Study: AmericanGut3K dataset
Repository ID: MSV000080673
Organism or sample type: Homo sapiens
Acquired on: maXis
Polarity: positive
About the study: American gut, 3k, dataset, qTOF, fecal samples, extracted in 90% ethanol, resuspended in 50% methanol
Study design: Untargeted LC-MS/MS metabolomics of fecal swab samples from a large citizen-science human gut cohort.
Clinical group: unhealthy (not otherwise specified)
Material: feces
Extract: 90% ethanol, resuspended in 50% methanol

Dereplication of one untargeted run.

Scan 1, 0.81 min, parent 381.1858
86.0971[0.15] [C5H12N+]|88.0400[0.06] [C3H6NO2+]|121.0753[0.06] [C7H9N2+]|128.9651[0.06]|141.1108[0.07]|
153.0928[0.06]|168.1008[0.10]|184.0626[0.13] [C11H8N2O+•]|187.0798[0.08]|194.1145[0.08]|
212.1281[0.25] [C11H18NO3+ loss of C4H11NO6]|214.0780[0.08]|219.1337[0.16] [C9H19N2O4+ loss of C6H10O5]|230.1378[0.49] [C11H20NO4+ loss of C4H9NO5]|284.0994[0.08]|
295.1299[0.08] [C14H19N2O5+ loss of CH10O4]|297.1419[0.62]|298.1427[0.10]|304.9815[0.07]|308.1267[0.06]|
321.0851[0.07]|321.1231[0.07]|327.1548[0.14] [C15H23N2O6+ loss of 3 H2O]|329.1213[0.11]|343.1556[0.07]|
344.1444[0.12]|345.1665[1.00] [C15H25N2O7+ loss of 2 H2O]|346.1633[0.22]|347.1281[0.09]|361.1643[0.07]|
362.1418[0.08]|363.1301[0.07]|363.1750[0.63] [C15H27N2O8+ loss of H2O]|364.1494[0.07]|379.1592[0.22]|
381.1880[0.88] [C15H29N2O9+ precursor]
Interpretation: Likely formula C15H28N2O9 ([M+H]+, ion C15H29N2O9+). Class: Carboxylic acids and derivatives.

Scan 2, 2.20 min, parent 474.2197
86.0597[0.05] [C4H8NO+]|86.0961[0.11] [C5H12N+]|189.0869[1.00] [C7H13N2O4+]|190.0891[0.10]|258.1429[0.03]|
286.1415[0.03]|474.2192[0.17] [C19H32N5O9+ precursor]
Interpretation: Likely formula C19H31N5O9 ([M+H]+, ion C19H32N5O9+).

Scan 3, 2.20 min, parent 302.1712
86.0600[0.07] [C4H8NO+]|86.0970[0.12] [C5H12N+]|132.0654[1.00] [C5H10NO3+ loss of C8H14N2O2]|133.0684[0.08]|143.1176[0.43] [C7H15N2O+ loss of C6H9NO4]|
171.1133[0.15] [C8H15N2O2+ loss of C5H9NO3]|302.1698[0.03] [C13H24N3O5+ precursor]
Interpretation: Likely formula C13H23N3O5 ([M+H]+, ion C13H24N3O5+). Class: Carboxylic acids and derivatives.
Candidates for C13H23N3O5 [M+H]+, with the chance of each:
- CC(C)CC(NC(=O)CN)C(=O)N1CC(O)CC1C(=O)O, p=0.27
- CCC(C)C(NC(=O)CN)C(=O)N1CC(O)CC1C(=O)O (in silico), p=0.06
- not listed, p=0.67

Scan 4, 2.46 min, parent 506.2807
89.0603[0.18] [C4H9O2+]|133.0856[0.19]|177.1119[0.11] [C8H17O4+]|327.2001[1.00] [C14H31O8+ loss of C6H13NO5]|328.2061[0.15]|
349.1824[0.05]|506.2810[0.45] [C20H44NO13+ precursor]
Interpretation: Likely formula C20H40O13 ([M+NH4]+, ion C20H44NO13+). Class: Organooxygen compounds.
Candidates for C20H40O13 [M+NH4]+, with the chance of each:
- OCCOCCOCCOCCOCCOCCOCCOC1OC(CO)C(O)C(O)C1O (in silico), p=0.20
- not listed, p=0.80

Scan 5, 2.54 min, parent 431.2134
86.0337[0.08]|86.0964[0.79] [C5H12N+]|116.0709[0.91] [C5H10NO2+]|117.0700[0.07] [C9H9+]|130.0501[0.06] [C5H8NO3+]|
155.0792[0.06]|169.1344[0.17] [C9H17N2O+]|170.0613[0.06]|173.1305[0.07]|184.0686[0.06]|
185.0568[0.07]|189.0876[0.15] [C7H13N2O4+]|197.1260[0.12]|203.0649[0.27]|213.0994[0.08]|
214.0823[0.06] [C8H12N3O4+]|229.1569[0.34] [C14H19N3+•]|235.0901[0.07]|242.1099[0.06]|268.1647[0.07] [C13H22N3O3+ loss of C5H9NO5]|
270.1453[0.15] [C12H20N3O4+ loss of C6H11NO4]|272.1359[0.08]|288.1542[0.07] [C12H22N3O5+ loss of C6H9NO3]|298.0645[0.06]|298.1415[0.43]|
299.1503[0.10] [C16H19N4O2+ loss of C2H12O6]|316.1109[0.06]|316.1526[1.00]|365.1779[0.06]|388.7943[0.06]|
390.1517[0.07]|395.1478[0.07]|407.1273[0.07]|413.2025[0.06] [C18H29N4O7+ loss of H2O]|414.2126[0.08]|
431.2131[0.35] [C18H31N4O8+ precursor]
Interpretation: Likely formula C18H30N4O8 ([M+H]+, ion C18H31N4O8+). Class: Polypeptides.
Candidates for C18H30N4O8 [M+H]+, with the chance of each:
- CC(C)CC(NC(=O)C(CO)NC(=O)C(N)CC(=O)O)C(=O)N1CCCC1C(=O)O (in silico), p=0.05
- CCC(C)C(NC(=O)C(CO)NC(=O)C(N)CC(=O)O)C(=O)N1CCCC1C(=O)O (in silico), p=0.05
- not listed, p=0.90

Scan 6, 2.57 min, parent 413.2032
86.0585[0.09]|86.0951[0.07]|114.0987[0.03]|116.0697[0.05]|127.0873[0.04]|
132.0658[1.00] [C5H10NO3+]|133.0701[0.08]|169.0585[0.04]|189.0417[0.05]|251.0782[0.04] [C10H11N4O4+ loss of C8H18O3]|
254.1496[0.07] [C12H20N3O3+ loss of C6H9NO4]|277.0938[0.06]|282.1436[0.05] [C13H20N3O4+ loss of C5H9NO3]|299.1712[0.03]|321.1198[0.04]|
365.1518[0.26]|369.1393[0.04]|411.1788[0.04]|413.2014[0.11] [C18H29N4O7+ precursor]
Interpretation: Ion formula C18H29N4O7+; adduct and structure open. Another ion of the same compound would help confirm this.

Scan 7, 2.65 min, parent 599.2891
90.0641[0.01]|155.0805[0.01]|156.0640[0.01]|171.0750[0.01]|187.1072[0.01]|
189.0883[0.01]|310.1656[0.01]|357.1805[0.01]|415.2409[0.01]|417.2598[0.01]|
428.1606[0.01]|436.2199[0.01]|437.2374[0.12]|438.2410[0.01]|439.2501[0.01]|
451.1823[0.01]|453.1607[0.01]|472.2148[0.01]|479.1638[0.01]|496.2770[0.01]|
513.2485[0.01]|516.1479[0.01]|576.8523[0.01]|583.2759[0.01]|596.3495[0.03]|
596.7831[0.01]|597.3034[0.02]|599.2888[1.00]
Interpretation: Likely formula C24H48O15 ([M+Na]+, ion C24H48NaO15+). Class: Organooxygen compounds. Another ion of the same compound would help confirm this.

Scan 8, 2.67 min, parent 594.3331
89.0586[0.25]|133.0858[0.49]|177.1113[0.16] [C8H17O4+]|415.2544[0.95] [C18H39O10+ loss of C6H13NO5]|416.2577[0.19]|
417.2550[0.03]|437.2384[0.10]|594.3342[1.00] [C24H52NO15+ precursor]
Interpretation: Likely formula C24H48O15 ([M+NH4]+, ion C24H52NO15+). Class: Organooxygen compounds.
Candidates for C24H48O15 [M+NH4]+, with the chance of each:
- OCCOCCOCCOCCOCCOCCOCCOCCOCCOC1OC(CO)C(O)C(O)C1O (in silico), p=0.21
- not listed, p=0.79

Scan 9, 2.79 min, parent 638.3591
87.0438[0.02]|89.0601[0.19] [C4H9O2+]|133.0859[0.25]|175.0966[0.02]|177.1117[0.10] [C8H17O4+]|
221.1407[0.03]|357.1722[0.03]|456.2146[0.04]|459.2271[0.03]|459.2801[0.69] [C20H43O11+ loss of C6H13NO5]|
460.2834[0.13]|461.2872[0.04]|481.2616[0.11]|638.3619[1.00] [C26H56NO16+ precursor]
Interpretation: Likely formula C26H52O16 ([M+NH4]+, ion C26H56NO16+). Class: Organooxygen compounds.
Candidates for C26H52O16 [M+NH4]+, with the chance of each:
- OCCOCCOCCOCCOCCOCCOCCOCCOCCOCCOC1OC(CO)C(O)C(O)C1O (in silico), p=0.21
- not listed, p=0.79

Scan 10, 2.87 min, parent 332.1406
176.0742[0.02]|188.0360[0.02]|189.0463[0.04] [C10H6FN2O+ loss of C7H13NO2]|191.0607[0.02] [C10H8FN2O+ loss of C7H11NO2]|202.0652[0.01]|
203.0625[0.08]|204.0699[0.07] [C11H9FN2O+•]|205.0775[0.08] [C11H10FN2O+ loss of C6H9NO2]|216.0696[0.01]|217.0764[0.02]|
231.0570[0.12] [C12H8FN2O2+ loss of C5H11NO]|231.0941[0.05]|232.0574[0.02]|245.1089[0.31] [C14H14FN2O+ loss of C3H5NO2]|246.1106[0.04]|
268.1465[0.04]|286.1352[0.03] [C16H17FN3O+ loss of CH2O2]|288.1508[0.40] [C16H19FN3O+ loss of CO2]|289.0994[0.01]|289.1524[0.09]|
314.1294[0.12] [C17H17FN3O2+ loss of H2O]|315.1313[0.02]|332.1405[1.00] [C17H19FN3O3+ precursor]
Interpretation: Likely formula C17H18FN3O3 ([M+H]+, ion C17H19FN3O3+). Class: Quinolines and derivatives.

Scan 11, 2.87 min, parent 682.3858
89.0600[0.20] [C4H9O2+]|133.0857[0.44]|175.0958[0.02]|177.1121[0.19] [C8H17O4+]|265.1658[0.03]|
503.3062[0.56] [C22H47O12+ loss of C6H13NO5]|504.3096[0.16]|525.2885[0.09]|682.3866[1.00] [C28H60NO17+ precursor]
Interpretation: Likely formula C28H56O17 ([M+NH4]+, ion C28H60NO17+). Class: Organooxygen compounds.
Candidates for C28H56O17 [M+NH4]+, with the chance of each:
- OCCOCCOCCOCCOCCOCCOCCOCCOCCOCCOCCOC1OC(CO)C(O)C(O)C1O (in silico), p=0.22
- not listed, p=0.78

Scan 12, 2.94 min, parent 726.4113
87.0436[0.05] [C4H7O2+]|89.0592[0.15] [C4H9O2+]|131.0715[0.03]|133.0863[0.22]|134.0914[0.02]|
177.1126[0.14] [C8H17O4+]|189.0683[0.01]|221.1393[0.05]|283.1737[0.02]|547.3345[0.46]|
548.3404[0.10]|549.3418[0.03]|569.3165[0.03]|726.4097[1.00] [C30H64NO18+ precursor]
Interpretation: Ion formula C30H64NO18+; adduct and structure open. Class: Organooxygen compounds.

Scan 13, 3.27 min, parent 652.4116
87.0449[0.03] [C4H7O2+]|89.0605[0.13] [C4H9O2+]|90.0609[0.05]|124.0781[0.01]|131.0690[0.02]|
133.0862[0.35]|134.0909[0.04]|151.0975[0.01]|175.0983[0.02]|177.1144[0.13] [C11H15NO+•]|
191.0896[0.02]|200.0866[0.02]|221.1385[0.03] [C10H21O5+]|265.1661[0.03]|309.1924[0.03]|
314.1449[0.01]|320.1773[0.01]|326.2083[0.02]|332.1407[0.02]|371.2338[0.02]|
475.7821[0.01]|496.1781[0.01]|501.2199[0.02]|574.1700[0.01]|605.3674[0.01]|
606.2896[0.02]|607.3002[0.02]|635.3005[0.02]|635.3849[0.30] [C28H59O15+ loss of NH3]|636.3940[0.13]|
637.3952[0.01]|640.7890[0.02]|648.8283[0.03]|649.3615[0.04]|650.3842[0.02]|
652.4100[1.00] [C28H62NO15+ precursor]
Interpretation: Ion formula C28H62NO15+; adduct and structure open. Class: Organooxygen compounds.

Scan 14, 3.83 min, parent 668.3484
87.0464[0.05]|89.0598[0.38] [C4H9O2+]|98.0687[0.03]|133.0846[0.27]|134.0895[0.08]|
144.0769[0.04]|149.0232[0.17] [C8H5O3+]|177.1129[0.07] [C8H17O4+]|188.1010[0.06]|193.0502[1.00] [C10H9O4+]|
194.0515[0.11]|221.1419[0.06]|237.0769[0.78]|238.0797[0.07]|265.1654[0.06] [C12H25O6+]|
281.1022[0.09] [C14H17O6+]|325.1307[0.07]|371.2332[0.04]|413.1813[0.03]|457.2074[0.03]|
633.3069[0.03]|651.3206[0.35] [C30H51O15+ loss of NH3]|652.3191[0.12] [C29H50NO15+ loss of CH4]|655.3595[0.03]|656.9083[0.06]|
657.3943[0.05]|657.4230[0.05]|657.9127[0.07]|662.3855[0.03]|662.8857[0.04]|
663.3920[0.03]|663.8874[0.04]|665.3561[0.03]|665.4139[0.12]|665.9146[0.08]|
668.3494[0.70] [C30H54NO15+ precursor]
Interpretation: Likely formula C30H50O15 ([M+NH4]+, ion C30H54NO15+). Class: Benzene and substituted derivatives.

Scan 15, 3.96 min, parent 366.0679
178.0103[0.07]|179.0147[0.18] [C7H5N3OS+•]|180.0165[0.03]|211.0037[0.04]|258.9945[1.00] [C9H8ClN2O3S+ loss of C7H9N]|
259.9979[0.11]|260.9931[0.33]|261.9913[0.05]|276.9979[0.05]|348.0619[0.03]|
366.0683[0.41] [C16H17ClN3O3S+ precursor]
Interpretation: C16H16ClN3O3S, [M+H]+: metolazone or an isomer (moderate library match). N1(c2ccccc2C)C(=O)c2cc(S(N)(=O)=O)c(Cl)cc2NC1C. (Organoheterocyclic compounds > Diazanaphthalenes)

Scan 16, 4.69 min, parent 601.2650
177.1113[0.03]|183.1361[0.04]|240.1280[0.03]|243.1190[0.03]|265.1691[0.04]|
271.1510[0.04] [C9H23N2O7+]|285.1251[0.06]|299.1383[1.00] [C17H19N2O3+]|300.1443[0.17]|301.1195[0.05] [C16H17N2O4+]|
301.1548[0.23] [C17H21N2O3+]|302.1591[0.03]|303.1340[0.28] [C16H19N2O4+]|304.1410[0.05]|601.2703[0.07]
Interpretation: Ion formula C33H37N4O7+; adduct and structure open. Class: Tetrapyrroles and derivatives.
